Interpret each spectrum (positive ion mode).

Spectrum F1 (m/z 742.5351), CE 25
742.5372 50 C41H77NO8P+ precursor
601.5186 55 C39H69O4+
306.2794 18
184.0728 999 C5H15NO4P+
124.9995 19
86.0967 40
Annotation?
Composition C41H77NO8P+; not identified further. Retention time: 433 s.

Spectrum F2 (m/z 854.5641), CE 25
854.5674 62 C50H81NO8P+ precursor
184.0729 999 C5H15NO4P+
124.9996 22
86.0968 47 C5H12N+
Identity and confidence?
[M+H]+ of PC 42:10, C50H80NO8P. Retention time: 430 s.

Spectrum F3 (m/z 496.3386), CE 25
496.3387 437 C24H51NO7P+ precursor
478.3286 151 C24H49NO6P+ (H2O lost)
313.2740 32
301.2310 12
258.1099 20
184.0730 999 C5H15NO4P+
124.9997 11
104.1072 733 C5H14NO+
86.0968 53 C5H12N+
Annotation?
[M+H]+ of LPC 16:0, C24H50NO7P (rule-based lipid annotation). Retention time: 426 s.

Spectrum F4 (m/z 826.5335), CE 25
826.5335 293 C46H78NNaO8P+ precursor
808.5841 27
767.4605 362 C43H69NaO8P+ (C3H9N lost)
643.4681 999
621.4855 74
489.2385 19
337.2744 23
184.0729 495
146.9814 327 C2H5NaO4P+
86.0968 185 C5H12N+
Annotation?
C46H78NNaO8P+; most likely C46H78NO8P as [M+Na]+. No structure assigned. Retention time: 424 s.

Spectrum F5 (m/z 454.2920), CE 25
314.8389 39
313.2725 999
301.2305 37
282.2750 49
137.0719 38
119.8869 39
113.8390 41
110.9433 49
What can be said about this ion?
Level 3: LPE 16:0 | C21H44NO7P | [M+H]+. Retention time: 424 s.

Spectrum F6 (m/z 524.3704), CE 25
524.3699 434 C26H55NO7P+ precursor
506.3586 133
447.2841 11
341.3043 25
267.2089 14
258.1100 27
184.0729 999 C5H15NO4P+
124.9998 17
104.1071 711 C5H14NO+
86.0968 61 C5H12N+
Identity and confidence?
Lipid: LPC 18:0 (C26H54NO7P, [M+H]+). Retention time: 430 s.

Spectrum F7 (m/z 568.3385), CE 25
568.3370 54 C30H51NO7P+ precursor
550.3236 23
184.0729 999 C5H15NO4P+
124.9992 16
104.1071 72 C5H14NO+
86.0968 41 C5H12N+
Annotation?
Level 3: LPC 22:6 | C30H50NO7P | [M+H]+. Retention time: 424 s.

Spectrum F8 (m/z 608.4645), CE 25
608.4645 512 C32H67NO7P+ precursor
590.4512 145
552.3301 27
496.2691 51
425.3996 20
301.2431 18
226.8547 20
184.0728 999 C5H15NO4P+
104.1070 677 C5H14NO+
86.0969 52 C5H12N+
Best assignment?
[M+H]+ of LPC 24:0, C32H66NO7P (rule-based lipid annotation). Retention time: 427 s.

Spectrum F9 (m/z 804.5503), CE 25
804.5506 47 C46H79NO8P+ precursor
184.0728 999 C5H15NO4P+
124.9996 21
86.0967 48 C5H12N+
Annotation?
C46H79NO8P+; most likely C46H78NO8P as [M+H]+. No structure assigned. Retention time: 429 s.

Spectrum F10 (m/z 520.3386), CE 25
520.3384 77 C26H51NO7P+ precursor
502.3286 30
264.2670 19
184.0729 999 C5H15NO4P+
104.1072 94 C5H14NO+
86.0967 34
Annotation?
Lipid: LPC 18:2 (C26H50NO7P, [M+H]+). Retention time: 430 s.

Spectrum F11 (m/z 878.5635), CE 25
878.5624 45 C52H81NO8P+ precursor
819.4789 12
695.4907 39
605.5489 41 C39H73O4+
579.5309 57
578.5195 13
577.5162 49
184.0728 999 C5H15NO4P+
124.9996 28
86.0967 56 C5H12N+
What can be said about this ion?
phosphatidylcholine; PC 44:12; C52H80NO8P; [M+H]+. Retention time: 432 s.

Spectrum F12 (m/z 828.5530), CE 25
828.5481 52 C48H79NO8P+ precursor
769.4677 19
645.4771 44
185.0763 16
184.0728 999 C5H15NO4P+
146.9814 16
124.9996 23
86.0967 57 C5H12N+
What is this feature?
PC 40:9, C48H78NO8P, [M+H]+; phosphatidylcholine by its class-specific fragments. Retention time: 432 s.

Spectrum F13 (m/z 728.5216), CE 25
728.5130 57
184.0728 999 C5H15NO4P+
124.9996 17
86.0967 36
Identity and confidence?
[M+H]+ of PC 32:3, C40H74NO8P. Retention time: 426 s.

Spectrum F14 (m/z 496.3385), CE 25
496.3387 406 C24H51NO7P+ precursor
478.3281 136 C24H49NO6P+ (H2O lost)
419.2564 13
313.2737 34
258.1091 20
184.0729 999 C5H15NO4P+
125.0001 11
104.1072 709 C5H14NO+
89.0600 11
86.0967 56 C5H12N+
Identity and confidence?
lysophosphatidylcholine; LPC 16:0; C24H50NO7P; [M+H]+. Retention time: 432 s.

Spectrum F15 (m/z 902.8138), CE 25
719.4885 187
625.5101 498
624.5010 94
605.5460 216
603.5329 999
601.5164 181
293.2095 97
184.0727 146
95.0858 157 C7H11+
81.0701 112 C6H9+
What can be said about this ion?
[M+NH4]+ of TG 54:3, C57H104O6 (rule-based lipid annotation). Only the total of carbons and double bonds is known. Retention time: 427 s.

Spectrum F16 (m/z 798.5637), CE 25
798.5622 83 C44H81NO9P+ precursor
478.3271 11
340.2919 34
339.2882 37
184.0729 999 C5H15NO4P+
124.9997 19
104.1072 11
86.0968 42 C5H12N+
What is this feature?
[M+H]+ of PC 36:4;O, C44H80NO9P. Retention time: 430 s.

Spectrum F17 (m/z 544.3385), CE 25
544.3386 59 C28H51NO7P+ precursor
526.3261 26
485.2632 27
184.0727 999 C5H15NO4P+
104.1070 85 C5H14NO+
86.0968 39
Annotation?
lysophosphatidylcholine; LPC 20:4; C28H50NO7P; [M+H]+. Double-bond position and branching are not determined. Retention time: 427 s.

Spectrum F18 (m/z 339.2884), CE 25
339.2885 999 C21H39O3+ precursor
149.1322 43 C11H17+
135.1167 91 C10H15+
121.1012 104 C9H13+
109.1013 80 C8H13+
97.1015 96 C7H13+
95.0859 152 C7H11+
93.0702 44 C7H9+
83.0859 133 C6H11+
81.0703 113 C6H9+
Which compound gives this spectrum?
Composition C21H39O3+; not identified further. Possibly formed in the source. Retention time: 430 s.

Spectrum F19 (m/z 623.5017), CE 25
623.5016 999 C41H67O4+ precursor
131.0853 126 C10H11+
119.0854 111 C9H11+
109.1011 137 C8H13+
105.0699 113 C8H9+
95.0857 266 C7H11+
93.0700 146 C7H9+
91.0545 180 C7H7+
81.0702 202 C6H9+
79.0546 125 C6H7+
What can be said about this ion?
Composition C41H67O4+; not identified further. Retention time: 428 s.

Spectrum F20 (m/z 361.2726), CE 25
361.2728 999 C23H37O3+ precursor
203.1792 414 C15H23+
133.1008 429 C10H13+
119.0855 656 C9H11+
105.0701 394 C8H9+
95.0858 589 C7H11+
93.0701 487 C7H9+
91.0546 550 C7H7+
81.0703 530 C6H9+
79.0546 425 C6H7+
Best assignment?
Composition C23H37O3+; not identified further. Retention time: 425 s.

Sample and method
Sample origin: Mus musculus
Mass spectrometer: Thermo Q Exactive Plus Orbitrap
Material: liver
Treatment: 24 h fasting, no NAC
Method: positive mode, reversed phase C18
Genotype: wild type
Sample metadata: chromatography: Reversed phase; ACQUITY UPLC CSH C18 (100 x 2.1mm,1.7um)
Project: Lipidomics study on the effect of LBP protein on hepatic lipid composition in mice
